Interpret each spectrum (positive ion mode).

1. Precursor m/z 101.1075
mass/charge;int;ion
101.108;100.00;C5H13N2+ (precursor)
98.984;1.03;
86.084;2.14;
60.081;0.65;C3H10N+ (C2H3N lost)
59.049;0.61;
58.065;0.91;C3H8N+ (C2H5N lost)
57.058;2.87;
56.050;1.24;C3H6N+ (C2H7N lost)
55.055;1.11;C4H7+ (CH6N2 lost)
Interpretation: Ion formula C5H13N2+; adduct and structure open. It comes off at 2.1 min.

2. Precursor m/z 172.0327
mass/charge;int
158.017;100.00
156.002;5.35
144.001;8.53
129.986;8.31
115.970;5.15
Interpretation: Ion formula C3H7N3NaO4+; adduct and structure open. Another ion of the same compound would help confirm this. It comes off at 2.3 min.

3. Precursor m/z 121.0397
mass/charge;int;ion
121.040;100.00;C6H5N2O+ (precursor)
111.023;1.46;
106.964;1.48;
105.070;3.13;
105.045;1.87;
104.948;2.30;
103.054;6.24;
97.008;1.39;
95.049;5.73;
93.070;12.51;
93.045;33.03;C5H5N2+ (CO lost)
91.054;5.79;
89.076;1.93;
88.070;2.13;
84.960;2.88;
79.054;2.06;
66.034;1.94;C4H4N+ (C2HNO lost)
61.081;1.56;
Interpretation: Ion formula C6H5N2O+; adduct and structure open. It comes off at 2.3 min.
Chance of each structure for C6H6N2O2 [M+H-H2O]+: Urocanic acid, O=C(O)C=Cc1cnc[nH]1: 0.30; none of these: 0.70

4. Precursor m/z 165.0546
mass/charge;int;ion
165.055;20.34;C9H9O3+ (precursor)
150.969;13.71;
147.044;33.59;C9H7O2+ (H2O lost)
137.060;4.70;C8H9O2+ (CO lost)
132.958;9.05;
123.044;100.00;C7H7O2+ (C2H2O lost)
122.974;17.15;
121.065;4.60;C8H9O+ (CO2 lost)
119.049;42.21;C8H7O+ (CH2O2 lost)
119.019;4.24;
109.065;4.77;C7H9O+ (C2O2 lost)
104.964;37.43;
95.049;12.36;C6H7O+ (C3H2O2 lost)
90.948;10.33;
88.969;4.77;
Interpretation: Ion formula C9H9O3+; adduct and structure open. It comes off at 3.2 min.

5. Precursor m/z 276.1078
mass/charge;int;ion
276.108;68.80;C11H18NO7+ (precursor)
258.097;21.95;C11H16NO6+ (H2O lost)
230.103;24.29;C10H16NO5+ (CH2O2 lost)
228.087;100.00;C10H14NO5+ (CH4O2 lost)
212.092;12.15;C10H14NO4+ (CH2O2 + H2O lost)
182.082;9.02;C9H12NO3+ (C2H6O4 lost)
169.074;10.73;C8H11NO3+•
Interpretation: Ion formula C11H18NO7+; adduct and structure open. It comes off at 3.4 min.

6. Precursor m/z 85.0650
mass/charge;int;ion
85.065;69.70;C5H9O+ (precursor)
71.952;4.12;
67.054;100.00;C5H7+ (H2O lost)
65.039;17.78;
57.070;18.82;C4H9+ (CO lost)
57.053;5.40;
57.034;19.85;C3H5O+ (C2H4 lost)
56.965;31.62;
55.055;4.63;C4H7+ (CH2O lost)
53.003;4.92;
Interpretation: Ion C5H9O+, likely [M+H]+ of C5H8O; structure open. It comes off at 3.7 min.
Chance of each structure for C5H8O [M+H]+: Cyclopentanone, O=C1CCCC1: 0.33; none of these: 0.67

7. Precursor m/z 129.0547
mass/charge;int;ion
129.055;41.24;C6H9O3+ (precursor)
111.044;29.93;C6H7O2+ (H2O lost)
83.049;100.00;C5H7O+ (CH2O2 lost)
55.055;24.52;C4H7+ (C2H2O3 lost)
Interpretation: Ion formula C6H9O3+; adduct and structure open. May be an in-source fragment. It comes off at 4.6 min.

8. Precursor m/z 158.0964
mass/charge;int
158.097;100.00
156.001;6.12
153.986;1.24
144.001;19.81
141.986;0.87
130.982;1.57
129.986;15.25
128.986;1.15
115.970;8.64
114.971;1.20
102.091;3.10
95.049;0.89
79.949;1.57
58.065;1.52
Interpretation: Unassigned. It comes off at 6.3 min.

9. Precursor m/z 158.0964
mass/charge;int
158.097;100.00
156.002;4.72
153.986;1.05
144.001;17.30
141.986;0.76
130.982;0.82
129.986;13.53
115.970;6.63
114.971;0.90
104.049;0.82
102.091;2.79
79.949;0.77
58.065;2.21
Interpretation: Not annotated. It comes off at 7.0 min.

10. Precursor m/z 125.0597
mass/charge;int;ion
125.060;100.00;C7H9O2+ (precursor)
111.023;17.15;
108.941;0.87;
107.086;2.51;
107.049;1.02;C7H7O+ (H2O lost)
97.065;7.48;C6H9O+ (CO lost)
97.029;1.23;C5H5O2+ (C2H4 lost)
97.008;3.53;
95.049;1.25;C6H7O+ (CH2O lost)
83.049;1.88;C5H7O+ (C2H2O lost)
81.070;2.16;C6H9+ (CO2 lost)
79.054;19.40;C6H7+ (CH2O2 lost)
69.070;11.59;C5H9+ (C2O2 lost)
69.034;2.17;C4H5O+ (C3H4O lost)
67.054;1.92;C5H7+ (C2H2O2 lost)
55.055;4.65;C4H7+ (C3H2O2 lost)
55.018;1.81;C3H3O+ (C4H6O lost)
Interpretation: Ion formula C7H9O2+; adduct and structure open. It comes off at 8.6 min.

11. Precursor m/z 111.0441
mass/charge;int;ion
111.044;100.00;C6H7O2+ (precursor)
97.008;5.19;
95.049;2.97;
93.070;19.73;
93.045;2.21;
91.054;5.79;
83.086;5.52;
83.060;11.22;
83.049;15.06;C5H7O+ (CO lost)
81.070;4.06;
78.995;4.09;
69.070;12.02;
69.045;5.36;
69.034;5.17;C4H5O+ (C2H2O lost)
68.997;2.34;C3HO2+ (C3H6 lost)
67.054;4.44;C5H7+ (CO2 lost)
65.039;4.53;C5H5+ (CH2O2 lost)
55.055;53.81;C4H7+ (C2O2 lost)
55.018;9.48;C3H3O+ (C3H4O lost)
53.039;3.41;C4H5+ (C2H2O2 lost)
Interpretation: Ion formula C6H7O2+; adduct and structure open. May be an in-source fragment. It comes off at 8.9 min.

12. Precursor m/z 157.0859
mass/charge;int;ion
157.086;100.00;C8H13O3+ (precursor)
143.002;10.03;
142.078;4.26;
139.076;42.33;C8H11O2+ (H2O lost)
129.070;3.40;
128.987;7.39;
127.076;13.93;C7H11O2+ (CH2O lost)
121.065;5.65;C8H9O+ (2 H2O lost)
114.971;4.06;
111.081;81.45;C7H11O+ (CH2O2 lost)
109.065;7.36;C7H9O+ (CH4O2 lost)
97.065;12.68;C6H9O+ (C2H4O2 lost)
95.086;31.45;C7H11+ (CH2O3 lost)
93.070;55.18;C7H9+ (CH2O2 + H2O lost)
83.086;12.23;C6H11+ (C2H2O3 lost)
81.070;4.19;C6H9+ (C2H4O3 lost)
69.070;4.76;
67.054;10.26;
57.034;8.75;
55.054;5.29;
Interpretation: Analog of Terrein (CC=CC1=CC(=O)C(O)C1O); mass difference +2.0157, +H2. Formula C8H12O3, [M+H]+. The link is tentative. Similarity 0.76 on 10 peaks. It comes off at 10.0 min.

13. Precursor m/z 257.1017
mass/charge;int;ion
257.102;35.67;C12H17O6+ (precursor)
211.097;17.52;C11H15O4+ (CH2O2 lost)
145.050;48.02;C6H9O4+ (C6H8O2 lost)
131.071;16.27;C6H11O3+ (C6H6O3 lost)
127.039;12.41;C6H7O3+ (C6H10O3 lost)
113.060;100.00;C6H9O2+ (C6H8O4 lost)
109.029;6.88;C6H5O2+ (C6H12O4 lost)
101.060;6.22;C5H9O2+ (C7H8O4 lost)
99.044;14.98;C5H7O2+ (C7H10O4 lost)
95.049;10.39;C6H7O+ (C6H10O5 lost)
85.029;14.11;C4H5O2+ (C8H12O4 lost)
81.034;17.32;C5H5O+ (C7H12O5 lost)
71.049;41.36;C4H7O+ (C8H10O5 lost)
67.054;14.72;C5H7+ (C7H10O6 lost)
Interpretation: Ion C12H17O6+, likely [M+H]+ of C12H16O6; structure open. It comes off at 10.7 min.

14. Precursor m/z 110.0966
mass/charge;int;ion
110.097;100.00;C7H12N+ (precursor)
96.044;1.20;
95.073;2.07;
95.049;2.07;
93.070;20.87;C7H9+ (NH3 lost)
91.054;5.63;
83.086;6.67;C6H11+ (HCN lost)
82.073;1.23;
82.065;4.35;C5H8N+ (C2H4 lost)
81.070;1.15;C6H9+ (CH3N lost)
81.057;1.17;
69.070;27.25;C5H9+ (C2H3N lost)
68.058;1.35;
68.050;2.44;C4H6N+ (C3H6 lost)
67.054;10.30;C5H7+ (C2H5N lost)
56.050;1.62;C3H6N+ (C4H6 lost)
55.055;3.51;C4H7+ (C3H5N lost)
54.034;2.20;C3H4N+ (C4H8 lost)
Interpretation: Ion formula C7H12N+; adduct and structure open. Likely class: Organonitrogen compounds. It comes off at 11.2 min.

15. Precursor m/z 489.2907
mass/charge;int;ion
177.112;5.11;C8H17O4+
145.086;9.85;C7H13O3+
133.086;63.33;C6H13O3+
101.060;13.72;C5H9O2+
89.060;100.00;C4H9O2+
87.044;8.86;C4H7O2+
57.034;4.87;C3H5O+
Interpretation: Ion formula C21H45O12+; adduct and structure open. It comes off at 12.0 min.

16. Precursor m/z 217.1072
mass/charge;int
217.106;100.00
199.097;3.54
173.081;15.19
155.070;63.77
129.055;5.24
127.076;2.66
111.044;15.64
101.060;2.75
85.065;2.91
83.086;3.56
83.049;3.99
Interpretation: No confident match or formula. It comes off at 12.8 min.

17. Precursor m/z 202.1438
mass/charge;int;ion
202.144;4.66;C10H20NO3+ (precursor)
188.022;5.22;
184.206;8.43;
184.170;5.11;
184.076;6.55;
174.091;5.47;
170.118;100.00;C9H16NO2+ (CH4O lost)
156.039;12.02;
153.091;25.90;C9H13O2+ (CH7NO lost)
142.123;14.47;C8H16NO+ (C2H4O2 lost)
135.081;17.27;C9H11O+ (CH9NO2 lost)
125.096;45.29;C8H13O+ (C2H7NO2 lost)
124.112;4.39;C8H14N+ (C2H6O3 lost)
107.086;17.48;C8H11+ (C2H9NO3 lost)
97.101;22.61;C7H13+ (C3H7NO3 lost)
55.055;4.53;C4H7+ (C6H13NO3 lost)
Interpretation: Ion C10H20NO3+, likely [M+H]+ of C10H19NO3; structure open. Likely class: Fatty Acyls. It comes off at 12.8 min.
Chance of each structure for C10H19NO3 [M+H]+: methyl 9-amino-9-oxononanoate, COC(=O)CCCCCCCC(N)=O: 0.42; 10-amino-10-oxodecanoic acid, NC(=O)CCCCCCCCC(=O)O: 0.03; 8-amino-3,6-dimethyl-8-oxooctanoic acid, CC(CCC(C)CC(=O)O)CC(N)=O: 0.03; none of these: 0.52

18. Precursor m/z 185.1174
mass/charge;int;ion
185.117;33.69;C10H17O3+ (precursor)
171.121;29.08;
171.102;90.09;C9H15O3+ (CH2 lost)
170.997;5.91;
170.117;4.60;
170.109;5.88;
167.107;5.35;C10H15O2+ (H2O lost)
157.101;23.19;
153.091;100.00;C9H13O2+ (CH4O lost)
153.055;9.08;
143.086;12.31;
139.112;6.22;C9H15O+ (CH2O2 lost)
139.076;5.21;C8H11O2+ (C2H6O lost)
135.081;47.75;C9H11O+ (CH6O2 lost)
129.070;5.63;
126.092;4.80;
125.116;33.81;
125.096;52.59;C8H13O+ (C2H4O2 lost)
125.060;6.34;C7H9O2+ (C3H8O lost)
124.112;6.32;
117.070;4.40;C9H9+ (CH8O3 lost)
111.081;6.12;C7H11O+ (C3H6O2 lost)
111.044;6.18;C6H7O2+ (C4H10O lost)
109.101;44.68;C8H13+ (C2H4O3 lost)
108.089;5.50;
107.086;70.95;C8H11+ (C2H6O3 lost)
97.101;26.10;C7H13+ (C3H4O3 lost)
93.070;22.55;C7H9+ (C3H8O3 lost)
83.086;10.38;C6H11+ (C4H6O3 lost)
83.049;4.87;C5H7O+ (C5H10O2 lost)
81.070;17.33;C6H9+ (C4H8O3 lost)
79.054;29.61;C6H7+ (C4H10O3 lost)
69.070;4.24;C5H9+ (C5H8O3 lost)
67.054;60.84;C5H7+ (C5H10O3 lost)
55.055;12.63;C4H7+ (C6H10O3 lost)
55.018;4.33;C3H3O+ (C7H14O2 lost)
Interpretation: Ion C10H17O3+, likely [M+H]+ of C10H16O3; structure open. It comes off at 12.9 min.

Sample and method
Mass spectrometer: Q Exactive HF
Study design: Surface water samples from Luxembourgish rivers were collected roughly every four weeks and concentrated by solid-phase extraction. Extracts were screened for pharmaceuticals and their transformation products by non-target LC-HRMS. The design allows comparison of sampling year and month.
Method: LC-HRMS Q Exactive HF, positive mode
Material: river surface water
Setting: river, Luxembourg monitoring
Extract: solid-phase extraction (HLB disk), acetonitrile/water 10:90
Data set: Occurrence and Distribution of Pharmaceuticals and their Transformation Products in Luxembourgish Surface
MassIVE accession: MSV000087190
